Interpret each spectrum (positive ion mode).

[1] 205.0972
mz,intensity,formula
146.061,100,C9H8NO+ loss of C2H5NO
118.066,75,C8H8N+ loss of C3H5NO2
144.080,50,C10H10N+ loss of CH3NO2
143.074,42,
132.082,24,
170.058,19,C11H8NO+ loss of H2O + NH3
188.070,16,C11H10NO2+ loss of NH3
142.065,15,C10H8N+ loss of CH5NO2
115.052,15,C9H7+ loss of C2H6N2O2
130.064,12,C9H8N+ indolylmethyl (quinolinium)
159.093,11,
119.071,10,
117.063,10,
147.067,8,
145.082,5,
160.075,5,C10H10NO+ loss of CH3NO
116.053,5,
133.076,5,
130.043,3,
131.072,3,
103.057,3,
Best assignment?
Putatively Tryptophan (C11H12N2O2, [M+H]+): NC(Cc1c[nH]c2ccccc12)C(=O)O. Compound class: Indoles and derivatives. RT = 45 s

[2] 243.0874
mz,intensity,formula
216.078,100,C11H10N3O2+ loss of HCN
172.086,80,C10H10N3+ loss of C2HNO2
243.087,60,C12H11N4O2+ (precursor)
198.067,49,C11H8N3O+ loss of CH3NO
173.090,14,
217.080,13,
145.074,12,
200.081,12,C11H10N3O+ loss of HNCO
170.072,10,C10H8N3+ loss of C2H3NO2
199.072,6,
218.097,5,
130.068,4,
199.054,4,
201.085,3,
172.043,3,
What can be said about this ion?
[M+H]+, C12H10N4O2, c12nc3cc(C)c(C)cc3nc1[nH]c(=O)[nH]c2=O, lumichrome [level 2]. Class: Organoheterocyclic compounds / Pteridines and derivatives. RT = 202 s

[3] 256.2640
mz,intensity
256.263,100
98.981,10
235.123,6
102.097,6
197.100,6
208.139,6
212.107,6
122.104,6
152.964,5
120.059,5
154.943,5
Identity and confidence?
No confident match or formula. RT = 234 s

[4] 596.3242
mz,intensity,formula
148.005,100,
524.280,77,
525.285,26,
542.293,16,
560.301,14,
399.264,9,
526.280,9,
272.095,7,
417.277,6,
435.287,6,
543.298,5,
149.004,5,C6H6NaOS+
561.307,5,
578.304,5,
398.287,4,
149.998,4,C5H5NNaOS+
502.294,4,
400.274,3,
Which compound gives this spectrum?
C29H51NO8S, [M+Na]+: CC(CCC(O)C(C)C(=O)NCCS(=O)(=O)O)C1CCC2C3C(O)CC4CC(O)CCC4(C)C3CC(O)C12C or an isomer (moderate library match). RT = 237 s

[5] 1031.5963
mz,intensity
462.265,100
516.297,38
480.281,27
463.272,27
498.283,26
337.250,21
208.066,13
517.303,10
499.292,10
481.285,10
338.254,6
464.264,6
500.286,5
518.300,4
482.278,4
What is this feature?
The ion is C52H91N2O14S2+. Likely class: Steroids and steroid derivatives. RT = 261 s.
Possible structures for C26H45NO7S [2M+H]+ (probability): Taurocholic acid, CC(CCC(=O)NCCS(=O)(=O)O)C1CCC2C3C(O)CC4CC(O)CCC4(C)C3CC(O)C12C 0.30 | CC1CC(O)CC2CC(O)C3C(CC(O)C4(C)C(C(C)CCC(=O)NCCS(=O)(=O)O)CCC34)C12 0.03 | something else 0.67

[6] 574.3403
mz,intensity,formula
250.111,100,C10H20NO4S+
377.284,86,
211.149,83,C16H19+
395.293,79,C27H39O2+
502.292,65,
520.307,56,C29H46NO5S+ loss of 3 H2O
126.022,54,C2H8NO3S+
209.132,46,C16H17+
253.191,46,
251.180,42,C19H23+
252.183,40,
269.189,34,C19H25O+
270.194,29,
396.288,24,C26H38NO2+
199.147,24,C15H19+
225.160,24,
503.300,23,C26H47O7S+ loss of C3H5NO
349.284,22,
148.003,21,
208.066,20,
251.112,20,
378.286,19,
What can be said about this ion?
Likely formula C29H51NO8S ([M+H]+, ion C29H52NO8S+). Likely class: Steroids and steroid derivatives. RT = 262 s

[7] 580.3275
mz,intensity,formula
148.004,100,
526.295,42,
527.289,19,
544.302,11,
149.005,7,
401.286,6,
366.167,5,C17H29NNaO4S+
437.306,4,
150.003,4,
400.291,4,
378.167,4,
161.132,4,
272.092,3,
419.297,3,
Identity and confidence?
Likely formula C29H51NO7S ([M+Na]+, ion C29H51NNaO7S+). Likely class: Steroids and steroid derivatives. RT = 266 s.
Possible structures for C29H51NO7S [M+Na]+ (probability): CC(CCCC(C)C1CCC2C3C(O)CC4CC(O)CCC4(C)C3CC(O)C12C)C(=O)NCCS(=O)(=O)O 0.30 | something else 0.70

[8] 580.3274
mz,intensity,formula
148.005,100,
526.294,80,
527.299,29,
544.305,27,
545.306,11,
562.314,8,C29H49NNaO6S+ loss of H2O
272.093,8,
542.262,8,
528.299,7,
560.276,7,
150.001,6,
401.282,5,
504.316,5,C29H46NO4S+ loss of H5NaO3
524.279,5,
250.107,4,
400.297,4,
149.008,4,
379.298,3,
Identity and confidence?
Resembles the [M+Na]+ spectrum of (((3a,7a,14a)-3,7,14-trihydroxy-24-oxocholan-24-yl)amino)ethanesulfonic acid (CC(CCC(=O)NCCS(=O)(=O)O)C1CCC2(O)C3C(O)CC4CC(O)CCC4(C)C3CCC12C, m/z 538.2809); the precursor differs by +C3H6. (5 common, 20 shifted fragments) Ion C29H51NNaO7S+, neutral C29H51NO7S. The formula is firmer than the structure. RT = 280 s

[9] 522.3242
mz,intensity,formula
250.110,100,C10H20NO4S+
255.211,72,C19H27+
213.163,62,C16H21+
126.022,60,C2H8NO3S+
504.313,48,C29H46NO4S+ loss of H2O
253.193,48,C19H25+
379.298,39,C27H39O+
254.200,32,
241.195,29,C18H25+
159.116,23,C12H15+
145.102,20,C11H13+
227.181,19,
251.114,18,
199.149,17,
211.149,16,
505.318,16,
185.133,13,C14H17+
256.215,12,
147.116,12,C11H15+
281.225,12,C21H29+
187.146,11,C14H19+
380.301,11,
What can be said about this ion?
Level 3: related to the [M+H-2H2O]+ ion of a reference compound, CC(CCC(=O)NCCS(=O)(=O)O)C1C(O)CC2C3C(O)CC4CC(O)CCC4(C)C3CCC21C, with +C3H6 (+42.0470 Da). (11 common, 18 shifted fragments) Ion formula C29H48NO5S+. The link is tentative. RT = 283 s

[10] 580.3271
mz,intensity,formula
148.005,100,
526.295,90,
527.300,31,
544.307,27,
545.308,11,
528.299,10,
272.094,9,
542.261,9,
562.313,7,C29H49NNaO6S+ loss of H2O
560.275,5,
401.273,5,
400.303,5,
504.312,4,
150.002,4,C3H4NO6+
255.211,4,
578.281,4,
543.269,4,
379.299,3,
250.109,3,
437.308,3,
563.316,3,
Annotation?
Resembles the [M+Na]+ spectrum of (((3a,7a,14a)-3,7,14-trihydroxy-24-oxocholan-24-yl)amino)ethanesulfonic acid (CC(CCC(=O)NCCS(=O)(=O)O)C1CCC2(O)C3C(O)CC4CC(O)CCC4(C)C3CCC12C, m/z 538.2809); the precursor differs by +C3H6. (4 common, 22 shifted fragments) That gives C29H51NO7S ([M+Na]+). Treat the relationship as a lead only. RT = 284 s

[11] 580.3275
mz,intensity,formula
148.004,100,
526.295,76,
527.298,27,
544.304,22,
272.092,10,
545.306,8,
528.298,7,
401.283,6,
542.255,5,
562.313,5,C29H49NNaO6S+ loss of H2O
150.000,5,
560.272,5,
504.312,4,
578.284,4,
250.109,4,
379.302,3,
543.256,3,
400.299,3,
255.207,3,
Best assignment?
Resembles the [M+Na]+ spectrum of (((3a,7a,14a)-3,7,14-trihydroxy-24-oxocholan-24-yl)amino)ethanesulfonic acid (CC(CCC(=O)NCCS(=O)(=O)O)C1CCC2(O)C3C(O)CC4CC(O)CCC4(C)C3CCC12C, m/z 538.2809); the precursor differs by +C3H6. 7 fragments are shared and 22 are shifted. Ion C29H51NNaO7S+, neutral C29H51NO7S. The scaffold is a hypothesis. RT = 286 s

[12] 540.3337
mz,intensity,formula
255.209,100,C19H27+
250.113,95,
504.317,91,C29H46NO4S+ loss of 2 H2O
213.162,82,C16H21+
126.021,81,C2H8NO3S+
253.194,78,C19H25+
379.297,65,C27H39O+
241.197,60,
236.058,49,C8H14NO5S+
321.253,48,
254.198,42,
159.118,40,C12H15+
145.100,38,C11H13+
201.164,36,C15H21+
502.302,35,
199.152,35,C12H23S+
239.178,34,C18H23+
187.148,32,C14H19+
215.181,31,
505.312,30,
161.131,28,C12H17+
173.135,27,C10H21S+
What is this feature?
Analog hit: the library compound | CC(CCC(O)C(C)C(=O)NCCS(=O)(=O)O)C1CCC2C3C(O)CC4CC(O)CCC4(C)C3CC(O)C12C | [M+H-H2O]+ | delta -15.9949 | -O. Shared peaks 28, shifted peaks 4. Ion formula C29H50NO6S+. Treat the relationship as a lead only. RT = 295 s

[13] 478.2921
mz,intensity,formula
337.272,100,C21H37O3+
306.283,17,
338.281,15,C17H41NO3P+
216.061,12,C5H15NO6P+
121.107,12,
95.087,11,
209.158,9,
167.108,8,
173.019,8,
184.071,8,
105.116,8,
147.118,7,
98.983,7,H4O4P+
123.101,6,
179.150,6,
176.155,6,
214.147,6,
343.113,6,
159.101,6,C8H15O3+
199.148,5,C15H19+
263.234,5,C18H31O+
347.158,5,
Identity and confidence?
The ion is C23H45NO7P+. Likely class: Glycerophospholipids. RT = 343 s

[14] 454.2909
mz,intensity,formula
313.272,100,C19H37O3+
282.277,20,C18H36NO+
314.276,18,
239.237,7,C16H31O+
283.279,6,
155.013,6,
109.106,4,
154.990,3,
Best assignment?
LPE 16:0, C21H44NO7P, [M+H]+; lysophosphatidylethanolamine by its class-specific fragments. RT = 349 s

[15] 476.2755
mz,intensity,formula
433.228,100,C19H39NaO7P+ loss of C2H5N
313.274,49,C19H37O3+
434.233,26,
314.283,22,
195.003,18,C3H9NaO6P+
476.279,17,C21H44NNaO7P+ (precursor)
415.226,15,
353.263,12,C19H38NaO4+
415.193,9,
120.968,8,C2H2O4P+
176.995,8,
146.004,7,
164.016,6,
109.106,6,
416.235,6,
184.074,5,
313.217,5,
266.991,5,
194.948,5,
157.147,5,
201.095,5,
337.258,5,
Best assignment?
[M+Na]+ of C21H44NO7P. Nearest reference: LPE 16:0; the fit is partial. Compound class: lysophosphatidylethanolamine. RT = 351 s

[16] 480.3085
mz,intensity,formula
184.074,100,C5H15NO4P+
104.109,77,
339.289,63,C21H39O3+
125.000,21,C2H6O4P+
340.287,13,
308.293,11,C20H38NO+
135.120,8,
155.009,6,C3H8O5P+
181.031,6,
216.062,5,C5H15NO6P+
309.300,5,
124.977,5,
97.104,5,
265.248,4,
149.119,4,
104.081,4,
95.078,4,
341.280,3,
Which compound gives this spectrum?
The ion is C23H47NO7P+. Likely class: Glycerophospholipids. RT = 361 s

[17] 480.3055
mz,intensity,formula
184.074,100,
339.288,72,C21H39O3+
104.108,53,C5H14NO+
124.999,22,C2H6O4P+
308.295,12,C20H38NO+
340.298,11,
181.026,9,C5H10O5P+
240.101,9,
135.117,7,C10H15+
309.289,6,
247.239,6,C18H31+
121.099,6,
104.083,5,
365.182,4,
107.079,4,
327.081,4,
341.274,4,
109.107,4,
163.026,4,
143.011,4,
265.248,3,
162.140,3,
Identity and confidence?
The ion is C23H47NO7P+. Likely class: Glycerophospholipids. RT = 362 s

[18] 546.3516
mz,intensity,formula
487.280,100,C23H45NaO7P+ loss of C3H9N
104.109,43,
488.279,25,
146.983,24,
341.305,21,C21H41O3+
546.359,11,
342.308,6,
184.076,4,C12H10NO+
443.253,3,C21H41NaO6P+
489.286,3,
Annotation?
Lipid LPC 18:0 (C26H54NO7P, [M+Na]+), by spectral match. RT = 385 s

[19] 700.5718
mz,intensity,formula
264.266,100,C18H34N+
226.951,34,
265.266,23,
158.965,17,
252.268,16,C17H34N+
282.275,16,
521.495,8,
256.263,6,C16H34NO+
520.519,6,
362.872,5,
184.065,5,
258.914,5,
253.258,5,
266.262,5,
294.874,5,
520.462,4,
178.123,4,
441.298,4,
226.862,4,
362.923,4,
682.525,4,
504.512,4,
What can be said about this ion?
Head-group and chain ions give hexosylceramide: HexCer 18:1;O2/16:0, C40H77NO8, [M+H]+. RT = 518 s

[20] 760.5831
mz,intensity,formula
184.073,100,C5H15NO4P+
226.953,25,
185.074,12,
216.923,11,
320.865,10,
420.885,9,
158.966,7,
200.961,7,
352.900,7,
294.962,6,
362.921,5,
758.500,5,
491.865,5,
621.478,4,
125.128,4,
457.047,4,
179.143,4,
284.908,4,
577.810,4,
352.806,4,
538.394,4,
218.918,4,
Best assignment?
phosphatidylcholine; PC 34:1; C42H82NO8P; [M+H]+. RT = 521 s

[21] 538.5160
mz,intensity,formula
264.268,100,C18H34N+
265.272,17,
282.278,14,C18H36NO+
252.267,12,C17H34N+
283.282,4,
What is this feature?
Head-group and chain ions give ceramide: Cer 18:1;O2/16:0, C34H67NO3, [M+H]+. RT = 562 s

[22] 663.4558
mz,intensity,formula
495.265,100,C30H40O4P+
551.329,51,C34H48O4P+
439.203,34,C26H32O4P+
496.265,28,
383.141,14,C22H24O4P+
552.329,13,
607.404,12,
607.373,12,
226.950,11,
440.208,10,
608.398,9,
551.255,8,
495.188,7,
663.458,7,C42H64O4P+ (precursor)
441.213,6,
384.144,5,
607.336,5,
158.963,5,
497.282,4,
496.186,4,
497.255,4,
184.896,3,
What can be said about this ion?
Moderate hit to Tris(2,4-di-tert-butylphenyl)phosphate, CC(C)(C)c1ccc(OP(=O)(Oc2ccc(C(C)(C)C)cc2C(C)(C)C)Oc2ccc(C(C)(C)C)cc2C(C)(C)C)c(C(C)(C)C)c1; C42H63O4P as [M+H]+. The formula is firmer than the structure. RT = 590 s

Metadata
Source given for the study: animalia
Instrument: maXis
Preparation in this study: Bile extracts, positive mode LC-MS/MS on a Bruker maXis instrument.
Material: bile
Method: positive mode LC-MS/MS, maXis
Dataset: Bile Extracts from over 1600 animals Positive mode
